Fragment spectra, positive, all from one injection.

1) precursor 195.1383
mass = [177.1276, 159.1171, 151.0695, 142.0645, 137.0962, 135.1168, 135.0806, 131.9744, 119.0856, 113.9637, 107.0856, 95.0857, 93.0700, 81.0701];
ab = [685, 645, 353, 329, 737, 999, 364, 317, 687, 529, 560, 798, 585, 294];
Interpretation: Composition C12H19O2+; not identified further. RT = 3.1 min

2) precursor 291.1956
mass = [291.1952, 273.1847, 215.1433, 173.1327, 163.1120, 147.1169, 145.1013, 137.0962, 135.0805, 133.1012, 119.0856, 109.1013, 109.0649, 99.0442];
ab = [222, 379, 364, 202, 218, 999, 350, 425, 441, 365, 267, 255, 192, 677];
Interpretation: Main product ions: 147.1169 C11H15+, 99.0442 C5H7O2+. Composition C18H27O3+; not identified further. RT = 3.2 min

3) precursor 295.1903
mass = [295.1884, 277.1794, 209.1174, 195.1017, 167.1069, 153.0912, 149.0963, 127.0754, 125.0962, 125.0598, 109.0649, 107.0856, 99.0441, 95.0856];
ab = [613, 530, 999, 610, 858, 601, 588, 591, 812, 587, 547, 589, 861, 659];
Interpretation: No annotation. RT = 3.2 min

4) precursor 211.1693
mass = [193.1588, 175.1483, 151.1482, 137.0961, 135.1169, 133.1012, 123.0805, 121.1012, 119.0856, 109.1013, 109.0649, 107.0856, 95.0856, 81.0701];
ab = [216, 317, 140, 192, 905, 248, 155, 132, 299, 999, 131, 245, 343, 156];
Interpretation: Peaks explained: 193.1588 C13H21O+, 175.1483 C13H19+, 137.0961 C9H13O+, 109.1013 C8H13+, 107.0856 C8H11+, 95.0856 C7H11+. Composition C13H23O2+; not identified further. RT = 3.2 min

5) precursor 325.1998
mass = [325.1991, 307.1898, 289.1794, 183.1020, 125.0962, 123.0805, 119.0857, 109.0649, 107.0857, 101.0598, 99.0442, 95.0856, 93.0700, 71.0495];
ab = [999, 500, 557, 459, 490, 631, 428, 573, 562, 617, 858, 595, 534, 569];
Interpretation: Fragment formulas: 101.0598 C5H9O2+, 99.0442 C5H7O2+, 95.0856 C7H11+. Composition C18H29O5+; not identified further. RT = 3.2 min

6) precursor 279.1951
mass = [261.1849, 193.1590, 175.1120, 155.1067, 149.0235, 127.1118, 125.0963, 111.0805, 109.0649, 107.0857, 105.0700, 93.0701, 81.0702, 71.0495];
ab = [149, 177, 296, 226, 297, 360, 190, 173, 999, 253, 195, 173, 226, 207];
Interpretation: Assigned ions: 175.1120 C12H15O+, 127.1118 C8H15O+, 109.0649 C7H9O+, 107.0857 C8H11+. Composition C17H27O3+; not identified further. RT = 3.2 min

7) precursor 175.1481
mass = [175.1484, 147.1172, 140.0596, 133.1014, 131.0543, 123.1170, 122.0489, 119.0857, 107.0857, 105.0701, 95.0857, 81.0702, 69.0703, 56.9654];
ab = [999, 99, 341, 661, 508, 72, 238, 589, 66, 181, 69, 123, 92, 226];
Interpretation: Fragment formulas: 119.0857 C9H11+, 105.0701 C8H9+. Composition C13H19+; not identified further. RT = 3.2 min

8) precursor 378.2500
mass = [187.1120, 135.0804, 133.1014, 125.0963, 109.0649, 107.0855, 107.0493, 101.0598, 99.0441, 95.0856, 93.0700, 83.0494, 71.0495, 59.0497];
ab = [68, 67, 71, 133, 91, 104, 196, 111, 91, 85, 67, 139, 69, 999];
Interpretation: Fragment formulas: 107.0855 C8H11+, 107.0493 C7H7O+, 101.0598 C5H9O2+, 99.0441 C5H7O2+, 83.0494 C5H7O+, 59.0497 C3H7O+. C18H36NO7+; most likely C18H32O7 as [M+NH4]+. No structure assigned. RT = 3.2 min

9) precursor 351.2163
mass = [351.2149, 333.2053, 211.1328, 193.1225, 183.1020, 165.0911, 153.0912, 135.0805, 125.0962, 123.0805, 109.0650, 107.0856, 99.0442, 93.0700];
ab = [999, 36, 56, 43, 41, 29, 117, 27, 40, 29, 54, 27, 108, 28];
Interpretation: Fragments: 211.1328 C12H19O3+, 193.1225 C12H17O2+, 183.1020 C10H15O3+, 153.0912 C9H13O2+, 109.0650 C7H9O+, 99.0442 C5H7O2+. Composition C20H31O5+; not identified further. RT = 3.2 min

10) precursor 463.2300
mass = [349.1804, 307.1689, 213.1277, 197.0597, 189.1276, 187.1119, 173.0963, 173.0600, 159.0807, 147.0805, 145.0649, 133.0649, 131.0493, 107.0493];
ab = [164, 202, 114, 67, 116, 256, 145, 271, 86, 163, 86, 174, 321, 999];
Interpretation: Characteristic ions: 107.0493 hydroxybenzyl. [M+H]+ of 2-[1,7-bis(4-hydroxyphenyl)heptan-3-yloxy]-6-(hydroxymethyl)oxane-3,4,5-triol (C25H34O8); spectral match. OCC1OC(OC(CCCCc2ccc(O)cc2)CCc2ccc(O)cc2)C(O)C(O)C1O Stereochemistry is not determined. (Phenylpropanoids and polyketides / Diarylheptanoids). RT = 3.2 min

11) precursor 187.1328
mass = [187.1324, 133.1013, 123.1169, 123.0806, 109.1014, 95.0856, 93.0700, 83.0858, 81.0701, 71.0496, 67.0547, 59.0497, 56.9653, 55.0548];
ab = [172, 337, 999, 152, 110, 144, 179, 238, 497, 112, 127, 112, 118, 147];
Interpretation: Fragments: 123.1169 C9H15+, 83.0858 C6H11+, 81.0701 C6H9+. C10H19O3+; most likely C10H18O3 as [M+H]+. No structure assigned. RT = 3.2 min

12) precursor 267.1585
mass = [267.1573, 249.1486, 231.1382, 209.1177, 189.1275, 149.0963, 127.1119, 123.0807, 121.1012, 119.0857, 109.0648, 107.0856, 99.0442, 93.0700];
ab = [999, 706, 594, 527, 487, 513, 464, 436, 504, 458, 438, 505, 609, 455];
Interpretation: No annotation. RT = 3.2 min

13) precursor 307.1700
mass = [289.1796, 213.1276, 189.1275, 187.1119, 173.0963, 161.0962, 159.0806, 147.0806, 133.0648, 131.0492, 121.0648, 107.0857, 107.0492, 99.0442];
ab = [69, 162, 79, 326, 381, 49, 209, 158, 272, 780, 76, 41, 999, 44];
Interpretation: Fragment formulas: 131.0492 C9H7O+, 107.0492 C7H7O+. Composition C21H23O2+; not identified further. RT = 3.2 min

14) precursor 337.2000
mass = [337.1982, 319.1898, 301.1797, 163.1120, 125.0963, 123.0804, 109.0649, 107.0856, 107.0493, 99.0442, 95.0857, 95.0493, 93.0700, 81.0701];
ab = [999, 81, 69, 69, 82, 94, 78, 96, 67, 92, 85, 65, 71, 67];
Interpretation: Main product ions: 107.0856 C8H11+, 99.0442 C5H7O2+, 95.0857 C7H11+. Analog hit: FA 18:3;O2 | [M+H-H2O]+ | delta +43.9898 | +CO2. Ion formula C19H29O5+. The scaffold is a hypothesis. RT = 3.3 min

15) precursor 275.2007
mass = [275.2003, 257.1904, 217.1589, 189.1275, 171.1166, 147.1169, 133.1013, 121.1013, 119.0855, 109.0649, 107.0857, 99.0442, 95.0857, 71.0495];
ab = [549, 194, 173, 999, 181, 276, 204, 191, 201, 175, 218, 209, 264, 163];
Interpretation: Fragment formulas: 189.1275 C13H17O+, 147.1169 C11H15+. Composition C18H27O2+; not identified further. RT = 3.3 min

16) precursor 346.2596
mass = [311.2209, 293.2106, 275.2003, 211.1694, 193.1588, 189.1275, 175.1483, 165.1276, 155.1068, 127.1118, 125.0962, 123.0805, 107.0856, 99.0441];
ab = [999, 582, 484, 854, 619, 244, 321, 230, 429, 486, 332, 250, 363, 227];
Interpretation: Fragments: 311.2209 C18H31O4+, 293.2106 C18H29O3+, 211.1694 C13H23O2+. C18H36NO5+; most likely C18H32O5 as [M+NH4]+. No structure assigned. RT = 3.3 min

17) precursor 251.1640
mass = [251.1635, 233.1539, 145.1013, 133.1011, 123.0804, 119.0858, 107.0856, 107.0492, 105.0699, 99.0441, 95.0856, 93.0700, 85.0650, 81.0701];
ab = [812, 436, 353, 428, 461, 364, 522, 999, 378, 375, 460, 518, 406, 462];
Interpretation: Fragment formulas: 233.1539 C15H21O2+, 107.0856 C8H11+, 107.0492 C7H7O+, 95.0856 C7H11+, 93.0700 C7H9+, 81.0701 C6H9+. C15H23O3+; most likely C15H22O3 as [M+H]+. No structure assigned. RT = 3.3 min

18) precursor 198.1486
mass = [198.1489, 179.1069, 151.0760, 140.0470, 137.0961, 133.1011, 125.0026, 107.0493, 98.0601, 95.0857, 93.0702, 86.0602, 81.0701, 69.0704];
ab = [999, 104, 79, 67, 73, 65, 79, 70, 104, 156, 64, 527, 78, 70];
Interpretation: Peaks explained: 137.0961 C9H13O+, 98.0601 C5H8NO+, 95.0857 C7H11+, 86.0602 C4H8NO+, 81.0701 C6H9+, 69.0704 C5H9+. Composition C11H20NO2+; not identified further. RT = 3.3 min

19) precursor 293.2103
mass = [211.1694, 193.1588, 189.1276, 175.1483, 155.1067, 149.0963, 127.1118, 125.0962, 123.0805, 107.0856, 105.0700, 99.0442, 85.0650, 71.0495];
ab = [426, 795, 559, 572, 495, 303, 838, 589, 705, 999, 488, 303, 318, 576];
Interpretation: Fragments: 193.1588 C13H21O+, 127.1118 C8H15O+, 107.0856 C8H11+, 71.0495 C4H7O+. Composition C18H29O3+; not identified further. RT = 3.3 min

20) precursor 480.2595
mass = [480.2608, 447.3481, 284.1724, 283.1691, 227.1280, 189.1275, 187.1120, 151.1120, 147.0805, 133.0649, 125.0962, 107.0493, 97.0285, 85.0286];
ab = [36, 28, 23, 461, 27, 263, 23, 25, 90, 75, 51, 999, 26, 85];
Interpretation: Peaks explained: 283.1691 C19H23O2+, 107.0493 C7H7O+. [M+NH4]+ of C25H34O8. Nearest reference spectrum 2-[1,7-bis(4-hydroxyphenyl)heptan-3-yloxy]-6-(hydroxymethyl)oxane-3,4,5-triol, c1cc(CCC(CCCCc2ccc(O)cc2)OC2OC(CO)C(O)C(O)C2O)ccc1O; the fit is partial, so an isomer is as likely. Belongs to Phenylpropanoids and polyketides > Diarylheptanoids. RT = 3.3 min

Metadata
Source: Homo sapiens
Mass spectrometer: Q Exactive
Preparation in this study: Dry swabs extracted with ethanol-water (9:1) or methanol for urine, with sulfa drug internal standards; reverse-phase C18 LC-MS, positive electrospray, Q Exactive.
Extract: ethanol-water (9:1)
Method: C18 positive ESI, Q Exactive
Clinical group: healthy
Material: vagina
Dataset: Amerindians UrbanizationGradient
Repository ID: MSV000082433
